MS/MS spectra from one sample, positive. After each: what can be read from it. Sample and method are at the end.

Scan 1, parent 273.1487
91.054:4[C7H7+] 93.070:11[C7H9+] 105.070:2 109.065:4[C7H9O+] 121.065:3 145.101:3 149.060:100[C9H9O2+] 171.081:2 173.096:3 189.091:2 209.133:2 211.112:5[C15H15O+ (loss of C2H6O2)] 227.144:4 237.128:8[C17H17O+ (loss of 2 H2O)] 255.138:11[C17H19O2+ (loss of H2O)] 273.149:92[C17H21O3+ (precursor)]
Interpretation: The ion is C17H21O3+. Estimated probability 0.99. Retention 499 s.

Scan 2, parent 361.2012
81.070:3 99.044:8[C5H7O2+] 121.065:2 123.044:2 127.039:100[C6H7O3+] 135.081:2 149.060:6[C9H9O2+] 151.076:2 159.117:8[C12H15+] 171.117:3 173.132:2 177.055:3 185.096:2 199.112:3 203.107:4 213.091:3 227.107:4[C15H15O2+] 231.102:3 243.102:2 245.118:3 255.102:5 269.154:16[C18H21O2+ (loss of C3H8O3)] 273.112:12[C16H17O4+ (loss of C5H12O)] 287.128:3 311.165:7[C20H23O3+ (loss of CH6O2)] 329.175:19[C20H25O4+ (loss of CH4O)] 343.191:4 361.201:68[C21H29O5+ (precursor)]
Interpretation: The ion is C21H29O5+. Estimated probability 0.98. Retention 501 s.

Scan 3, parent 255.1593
81.070:4[C6H9+] 93.070:4[C7H9+] 95.086:8[C7H11+] 107.086:7[C8H11+] 109.101:19[C8H13+] 111.080:5[C7H11O+] 119.086:5[C9H11+] 121.101:6[C9H13+] 123.080:6[C8H11O+] 125.096:4[C8H13O+] 131.085:4[C10H11+] 135.080:7[C9H11O+] 135.117:5[C10H15+] 137.096:8[C9H13O+] 139.075:16[C8H11O2+] 145.101:4 149.132:14[C11H17+] 151.148:9[C11H19+] 159.117:4[C12H15+ (loss of C2H8O4)] 163.112:4[C11H15O+ (loss of C3H8O3)] 167.143:8[C11H19O+ (loss of C3H4O3)] 191.143:6[C13H19O+ (loss of CH2O2 + H2O)] 193.158:5[C13H21O+ (loss of CH2O3)] 195.138:100[C12H19O2+ (loss of C2H4O2)] 205.122:4[C13H17O2+ (loss of CH6O2)] 209.133:4 237.149:4[C14H21O3+ (loss of H2O)] 255.160:8[C14H23O4+ (precursor)]
Interpretation: The ion is C14H23O4+. Estimated probability 0.99. Retention 503 s.

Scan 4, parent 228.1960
79.055:6[C6H7+] 81.070:27[C6H9+] 83.086:8[C6H11+] 91.054:6[C7H7+] 93.070:8[C7H9+] 95.086:41[C7H11+] 97.065:7[C6H9O+] 97.101:3[C7H13+] 99.080:2[C6H11O+] 100.076:3[C5H10NO+] 105.070:7[C8H9+] 107.085:4[C8H11+] 109.101:8[C8H13+] 111.080:3[C7H11O+] 119.086:13[C9H11+] 121.101:3[C9H13+] 133.101:12 135.117:7[C10H15+ (loss of C3H11NO2)] 137.096:2 137.133:3[C10H17+ (loss of C3H9NO2)] 149.132:3[C11H17+ (loss of C2H9NO2)] 161.133:21[C12H17+ (loss of CH9NO2)] 175.148:4[C13H19+ (loss of 2 H2O + NH3)] 178.159:5[C12H20N+ (loss of CH6O2)] 179.143:8[C12H19O+ (loss of CH7NO)] 196.170:26[C12H22NO+ (loss of CH4O)] 211.169:13[C13H23O2+ (loss of NH3)] 228.196:100[C13H26NO2+ (precursor)]
Interpretation: The ion is C13H26NO2+. Estimated probability 1.00. Retention 503 s.

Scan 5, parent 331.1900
79.055:15[C6H7+] 81.070:28[C6H9+] 91.054:19[C7H7+] 93.070:19[C7H9+] 95.086:29[C7H11+] 105.070:17[C8H9+] 107.086:22[C8H11+] 109.065:17[C7H9O+] 109.101:19[C8H13+] 119.086:24[C9H11+] 123.081:14[C8H11O+] 131.086:17[C10H11+] 133.101:14 135.081:20[C9H11O+] 143.086:17[C11H11+] 145.101:19[C11H13+] 151.075:19[C9H11O2+] 157.101:15[C12H13+] 159.117:13[C12H15+] 161.097:13[C11H13O+] 171.117:20[C13H15+] 189.127:16[C13H17O+] 193.086:13[C11H13O3+] 215.107:24[C14H15O2+] 271.170:19[C18H23O2+ (loss of C2H4O2)] 295.171:16[C20H23O2+ (loss of 2 H2O)] 313.179:37[C20H25O3+ (loss of H2O)] 331.190:100[C20H27O4+ (precursor)]
Interpretation: The ion is C20H27O4+. Estimated probability 0.99. Retention 505 s.

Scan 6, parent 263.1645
81.070:3[C6H9+] 95.049:3[C6H7O+] 105.070:3[C8H9+] 107.086:3[C8H11+] 109.065:2[C7H9O+] 109.101:2[C8H13+] 119.086:7[C9H11+] 125.060:3[C7H9O2+] 133.101:7 135.081:4[C9H11O+] 143.086:3[C11H11+] 145.101:2[C11H13+] 147.081:10[C10H11O+] 157.101:4[C12H13+] 159.117:5[C12H15+] 161.096:10[C11H13O+] 163.075:3[C10H11O2+] 175.076:2[C11H11O2+ (loss of C5H12O)] 175.148:2[C13H19+ (loss of C3H4O3)] 179.107:2[C11H15O2+ (loss of C5H8O)] 185.133:4[C14H17+ (loss of C2H6O3)] 189.091:7[C12H13O2+ (loss of C4H10O)] 189.127:4[C13H17O+ (loss of C3H6O2)] 203.143:8[C14H19O+ (loss of C2H4O2)] 207.102:8[C12H15O3+ (loss of C4H8)] 231.138:2[C15H19O2+ (loss of CH4O)] 245.154:7[C16H21O2+ (loss of H2O)] 263.164:100[C16H23O3+ (precursor)]
Interpretation: The ion is C16H23O3+. Estimated probability 1.00. Retention 506 s.

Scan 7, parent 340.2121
93.070:8[C7H9+] 95.086:8[C7H11+] 105.070:11[C8H9+] 107.086:17[C8H11+] 119.086:18[C9H11+] 125.096:13[C8H13O+] 133.101:32 143.086:8[C11H11+] 145.101:12[C11H13+] 149.096:10[C10H13O+] 153.092:8[C9H13O2+] 157.101:13[C12H13+] 159.117:22[C12H15+] 161.096:100[C11H13O+] 161.132:8[C12H17+] 171.117:12[C13H15+] 175.112:30[C12H15O+] 175.148:9[C13H19+] 179.107:10[C11H15O2+] 185.133:25[C14H17+] 187.112:30[C13H15O+] 199.149:11[C15H19+] 203.144:17[C14H19O+] 227.143:15[C16H19O+] 245.154:17[C16H21O2+ (loss of C2H9NO3)] 263.164:47[C16H23O3+ (loss of C2H7NO2)] 305.174:8[C18H25O4+ (loss of H2O + NH3)] 323.186:9[C18H27O5+ (loss of NH3)]
Interpretation: The ion is C18H30NO5+. Estimated probability 1.00. Retention 508 s.

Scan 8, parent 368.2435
79.055:37[C6H7+] 81.070:52[C6H9+] 91.054:36[C7H7+] 93.070:51[C7H9+] 95.086:40[C7H11+] 97.065:25[C6H9O+] 105.070:30[C8H9+] 107.086:40[C8H11+] 109.065:47[C7H9O+] 109.101:30[C8H13+] 119.085:35[C9H11+] 121.101:24[C9H13+] 129.070:25[C10H9+] 131.086:25[C10H11+] 133.101:39 143.086:24[C11H11+] 145.101:29[C11H13+] 155.107:26[C9H15O2+] 159.117:27[C12H15+] 171.117:32[C13H15+] 287.164:31[C18H23O3+ (loss of C2H11NO2)] 291.160:100[C17H23O4+ (loss of C3H11NO)] 305.175:29[C18H25O4+ (loss of C2H9NO)] 315.196:41[C20H27O3+ (loss of 2 H2O + NH3)] 319.153:42 333.169:66 333.207:43[C20H29O4+ (loss of H2O + NH3)] 351.180:46
Interpretation: C20H34NO5+; most likely C20H30O5 as [M+NH4]+. No structure assigned. Estimated probability 0.94. Retention 508 s.

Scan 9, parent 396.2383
91.054:8[C7H7+] 93.070:5[C7H9+] 105.070:6[C8H9+] 117.070:5[C9H9+] 119.086:12[C9H11+] 121.101:13[C9H13+] 133.102:5 145.101:5[C11H13+] 147.081:10[C10H11O+] 157.101:4[C12H13+] 159.117:14[C12H15+] 161.132:6[C12H17+] 187.112:5[C13H15O+] 201.127:7[C14H17O+] 205.122:7[C13H17O2+] 221.154:20[C14H21O2+] 229.123:9 241.159:4 245.154:9[C16H21O2+] 247.133:9[C15H19O3+] 259.170:7[C17H23O2+] 269.154:6[C18H21O2+] 287.164:7[C18H23O3+] 305.174:5[C18H25O4+ (loss of C3H9NO2)] 329.174:5 333.025:6 347.186:100[C20H27O5+ (loss of CH7NO)] 361.202:5[C21H29O5+ (loss of H2O + NH3)]
Interpretation: C21H34NO6+; most likely C21H30O6 as [M+NH4]+. No structure assigned. Estimated probability 0.94. Retention 509 s.

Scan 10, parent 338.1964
81.070:30[C6H9+] 83.049:51[C5H7O+] 107.086:45[C8H11+] 119.086:42[C9H11+] 121.101:29[C9H13+] 125.097:27[C8H13O+] 131.086:54[C10H11+] 133.101:28 135.044:31[C8H7O2+] 149.096:74[C10H13O+] 157.101:36[C12H13+] 159.081:57[C11H11O+] 159.117:32[C12H15+] 173.097:32[C12H13O+] 173.133:52[C13H17+] 175.112:96[C12H15O+] 177.091:66[C11H13O2+] 197.132:31[C15H17+] 201.128:54[C14H17O+] 203.107:35[C13H15O2+] 215.144:27[C15H19O+] 233.154:56[C15H21O2+] 243.138:53[C16H19O2+ (loss of C2H9NO3)] 257.154:34[C17H21O2+ (loss of CH7NO3)] 261.149:55[C16H21O3+ (loss of C2H7NO2)] 275.165:40[C17H23O3+ (loss of CH5NO2)] 303.159:80[C18H23O4+ (loss of H2O + NH3)] 321.171:100[C18H25O5+ (loss of NH3)]
Interpretation: C18H28NO5+; most likely C18H24O5 as [M+NH4]+. No structure assigned. Estimated probability 1.00. Retention 509 s.

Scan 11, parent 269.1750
93.070:11[C7H9+] 95.086:22[C7H11+] 97.101:8[C7H13+] 99.044:8[C5H7O2+] 107.086:13[C8H11+] 109.101:14[C8H13+] 111.044:19[C6H7O2+] 121.028:14[C7H5O2+] 121.101:17[C9H13+] 123.080:9[C8H11O+] 125.060:21[C7H9O2+] 135.081:10[C9H11O+] 135.117:11[C10H15+] 139.112:8[C9H15O+] 145.101:19[C11H13+] 149.133:9[C11H17+] 159.117:9[C12H15+] 163.112:8[C11H15O+] 165.091:35[C10H13O2+] 169.101:9[C13H13+] 177.164:25[C13H21+ (loss of C2H4O4)] 187.148:18[C14H19+ (loss of CH6O4)] 205.123:10[C13H17O2+ (loss of C2H8O2)] 205.159:57[C14H21O+ (loss of CH2O2 + H2O)] 223.170:100[C14H23O2+ (loss of CH2O2)] 237.032:29 251.164:52[C15H23O3+ (loss of H2O)] 269.175:87[C15H25O4+ (precursor)]
Interpretation: C15H25O4+; most likely C15H24O4 as [M+H]+. No structure assigned. Estimated probability 0.76. Retention 510 s.

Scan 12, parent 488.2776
86.097:19[C5H12N+] 104.107:86[C5H14NO+] 125.000:7[C2H6O4P+] 184.074:100[C5H15NO4P+] 470.268:8[C24H41NO6P+ (loss of H2O)] 488.280:18[C24H43NO7P+ (precursor)]
Interpretation: Level 3: LPC 16:4 | C24H42NO7P | [M+H]+. Retention 511 s.

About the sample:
Source given for the study: Ocean Environmental Samples
Instrument: Q Exactive
Study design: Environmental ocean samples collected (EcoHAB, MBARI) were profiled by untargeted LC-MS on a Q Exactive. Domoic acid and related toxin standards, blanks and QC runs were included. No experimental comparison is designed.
Method: Q Exactive
Dataset: 220420 EcoHABMBARI0421 EnvMetabOrbi
Accession: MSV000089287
